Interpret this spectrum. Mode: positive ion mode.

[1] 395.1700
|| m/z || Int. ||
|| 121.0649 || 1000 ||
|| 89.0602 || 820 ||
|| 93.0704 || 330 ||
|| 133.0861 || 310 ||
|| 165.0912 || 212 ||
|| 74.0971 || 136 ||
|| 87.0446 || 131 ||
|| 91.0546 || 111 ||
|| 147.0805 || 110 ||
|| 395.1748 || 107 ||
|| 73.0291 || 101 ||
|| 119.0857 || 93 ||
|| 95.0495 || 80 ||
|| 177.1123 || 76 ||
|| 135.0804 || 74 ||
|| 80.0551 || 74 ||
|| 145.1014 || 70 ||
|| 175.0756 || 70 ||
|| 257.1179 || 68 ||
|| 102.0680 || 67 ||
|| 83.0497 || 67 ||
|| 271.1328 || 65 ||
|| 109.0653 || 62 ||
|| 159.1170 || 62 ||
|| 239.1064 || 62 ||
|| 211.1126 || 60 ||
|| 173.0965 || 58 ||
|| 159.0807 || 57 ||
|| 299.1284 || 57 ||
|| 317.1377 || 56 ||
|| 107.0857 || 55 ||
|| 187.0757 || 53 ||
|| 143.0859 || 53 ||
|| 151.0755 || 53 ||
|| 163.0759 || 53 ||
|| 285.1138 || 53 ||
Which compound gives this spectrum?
Best ion formula, uncertain: C20H27O8+. (p = 0.84). tR 6.7 min.
Peaks: 73.0291: C3H5O2+; 83.0497: C5H7O+; 87.0446: C4H7O2+; 89.0602: C4H9O2+; 91.0546: C7H7+; 93.0704: C7H9+; 95.0495: C6H7O+; 107.0857: C8H11+; 109.0653: C7H9O+; 119.0857: C9H11+; 121.0649: C8H9O+; 133.0861: C6H13O3+; 135.0804: C9H11O+; 143.0859: C11H11+; 145.1014: C11H13+; 147.0805: C10H11O+; 151.0755: C9H11O2+; 159.0807: C11H11O+; 159.1170: C12H15+; 163.0759: C10H11O2+; 165.0912: C10H13O2+; 173.0965: C12H13O+; 175.0756: C11H11O2+; 177.1123: C8H17O4+; 187.0757: C12H11O2+; 211.1126: C15H15O+; 257.1179: C16H17O3+; 271.1328: C17H19O3+; 285.1138: C17H17O4+; 299.1284: C18H19O4+ (loss of C2H8O4); 395.1748: precursor

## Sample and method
Source given for the study: environmental samples
MS platform: Q Exactive HF
Preparation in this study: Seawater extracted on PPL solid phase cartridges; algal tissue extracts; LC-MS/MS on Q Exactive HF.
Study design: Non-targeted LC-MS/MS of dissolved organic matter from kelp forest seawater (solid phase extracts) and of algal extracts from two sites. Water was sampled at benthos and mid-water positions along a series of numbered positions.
Water position: Benthos
Extract: PPL solid phase extraction
Setting: kelp forest site 2
Material: seawater dissolved organic matter
Study: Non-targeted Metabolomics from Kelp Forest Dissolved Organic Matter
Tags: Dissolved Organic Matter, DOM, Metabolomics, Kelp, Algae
